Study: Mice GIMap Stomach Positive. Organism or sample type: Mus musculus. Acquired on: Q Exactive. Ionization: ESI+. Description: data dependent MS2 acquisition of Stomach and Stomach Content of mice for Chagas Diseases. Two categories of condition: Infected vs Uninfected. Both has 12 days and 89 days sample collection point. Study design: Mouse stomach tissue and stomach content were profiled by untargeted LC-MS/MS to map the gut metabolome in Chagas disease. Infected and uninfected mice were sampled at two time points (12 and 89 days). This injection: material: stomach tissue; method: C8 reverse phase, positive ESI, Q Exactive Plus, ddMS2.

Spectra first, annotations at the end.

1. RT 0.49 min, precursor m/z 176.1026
main peaks (10-100%): [70.065 [C4H8N+ (C2H6N2O3 lost)]; 113.071 [C5H9N2O+ (CH5NO2 lost)]; 114.055 [C5H8NO2+ (CH6N2O lost)]; 115.086 [C5H11N2O+ (CH3NO2 lost)]; 116.070 [C5H10NO2+ (CH4N2O lost)]; 159.076 [C6H11N2O3+ (NH3 lost)]]
other peaks (0-10%): [56.965; 71.068; 84.044; 84.081; 84.960; 86.060; 87.044; 98.060; 98.975; 119.073; 120.081; 130.065; 130.086; 130.122; 158.096; 176.106]
2. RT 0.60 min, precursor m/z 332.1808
main peaks (10-100%): [72.081 [C4H10N+]; 84.044 [C4H6NO+]; 86.096 [C5H12N+]; 157.133 [C8H17N2O+ (C6H9NO5 lost)]; 171.149 [C9H19N2O+ (C5H7NO5 lost)]; 185.164 [C10H21N2O+ (C4H5NO5 lost)]; 199.144 [C10H19N2O2+ (C4H7NO4 lost)]]
other peaks (0-10%): [55.054 [C4H7+]; 70.065 [C4H8N+]; 84.081 [C5H10N+]; 102.055 [C4H8NO2+]; 125.071; 129.102 [C6H13N2O+]; 130.050; 132.102 [C6H14NO2+]; 148.060 [C5H10NO4+ (C9H16N2O2 lost)]; 173.092 [C7H13N2O3+ (C7H13NO3 lost)]; 185.128 [C9H17N2O2+ (C5H9NO4 lost)]; 187.108; 201.086 [C8H13N2O4+ (C6H13NO2 lost)]; 213.159 [C11H21N2O2+ (C3H5NO4 lost)]; 233.113 [C9H17N2O5+ (C5H9NO lost)]]
3. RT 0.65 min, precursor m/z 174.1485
main peaks (10-100%): [58.065 [C3H8N+ (C6H12O2 lost)]; 59.073; 60.081 [C3H10N+ (C6H10O2 lost)]; 174.149 [precursor]]
other peaks (0-10%): [60.045 [C2H6NO+ (C7H14O lost)]; 68.050 [C4H6N+ (C5H14O2 lost)]; 69.070 [C5H9+ (C4H11NO2 lost)]; 73.065 [C4H9O+ (C5H11NO lost)]; 84.044 [C4H6NO+ (C5H14O lost)]; 84.081 [C5H10N+ (C4H10O2 lost)]; 85.028 [C4H5O2+ (C5H15N lost)]; 86.060 [C4H8NO+ (C5H12O lost)]; 86.096 [C5H12N+ (C4H8O2 lost)]; 96.044; 114.055; 115.039; 128.070; 128.107 [C7H14NO+ (C2H6O lost)]; 133.007; 146.060; 156.065; 159.068]
4. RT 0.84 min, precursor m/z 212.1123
main peaks (10-100%): [61.028 [C2H5O2+ (C5H13NO4 lost)]; 69.033 [C4H5O+ (C3H13NO5 lost)]; 69.070 [C5H9+ (C2H9NO6 lost)]; 70.065; 81.033 [C5H5O+ (C2H13NO5 lost)]; 84.044; 84.081; 85.028 [C4H5O2+ (C3H13NO4 lost)]; 97.028 [C5H5O2+ (C2H13NO4 lost)]; 110.023; 116.966; 120.081; 127.039 [C6H7O3+ (CH11NO3 lost)]; 129.102; 142.981; 145.049 [C6H9O4+ (CH9NO2 lost)]; 152.070; 166.086; 184.097; 193.929; 194.080; 195.076]
5. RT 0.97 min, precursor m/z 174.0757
main peaks (10-100%): [56.050 [C3H6N+ (C4H6O4 lost)]; 60.045 [C2H6NO+ (C5H6O3 lost)]; 68.049 [C4H6N+ (C3H6O4 lost)]; 69.033 [C4H5O+ (C3H7NO3 lost)]; 84.044 [C4H6NO+ (C3H6O3 lost)]; 84.081 [C5H10N+ (C2H2O4 lost)]; 85.028 [C4H5O2+ (C3H7NO2 lost)]; 86.060 [C4H8NO+ (C3H4O3 lost)]; 86.096 [C5H12N+ (C2O4 lost)]; 96.044 [C5H6NO+ (C2H6O3 lost)]; 97.028 [C5H5O2+ (C2H7NO2 lost)]; 114.055 [C5H8NO2+ (C2H4O2 lost)]; 115.039 [C5H7O3+ (C2H5NO lost)]; 118.065; 128.070 [C6H10NO2+ (CH2O2 lost)]; 128.107; 133.007; 146.060; 151.018; 156.065 [C7H10NO3+ (H2O lost)]; 159.067; 174.076 [precursor]]

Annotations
1 (176.1026): Level 3: C6H13N3O3 | [M+H]+ | Citrulline or isomer | NC(=O)NCCCC(N)C(=O)O
2 (332.1808): C14H26N3O6+; most likely C14H25N3O6 as [M+H]+. No structure assigned.
Ranked candidates for C14H25N3O6 [M+H]+: Val-Val-Asp, CC(C)C(N)C(=O)NC(C(=O)NC(CC(=O)O)C(=O)O)C(C)C, p=0.16; something else, p=0.84
3 (174.1485): Composition C9H20NO2+; not identified further. Confidence 1.00.
Ranked candidates for C9H19NO2 [M+H]+: 3-methyl-2-(trimethylammonio)pentanoate, CCC(C)C(C(=O)[O-])[N+](C)(C)C, p=0.17; [(1S)-1-carboxy-3-methylbutyl]-trimethylazanium, CC(C)CC(C(=O)[O-])[N+](C)(C)C, p=0.11; something else, p=0.72
4 (212.1123): Composition C7H18NO6+; not identified further.
5 (174.0757): Composition C7H12NO4+; not identified further.
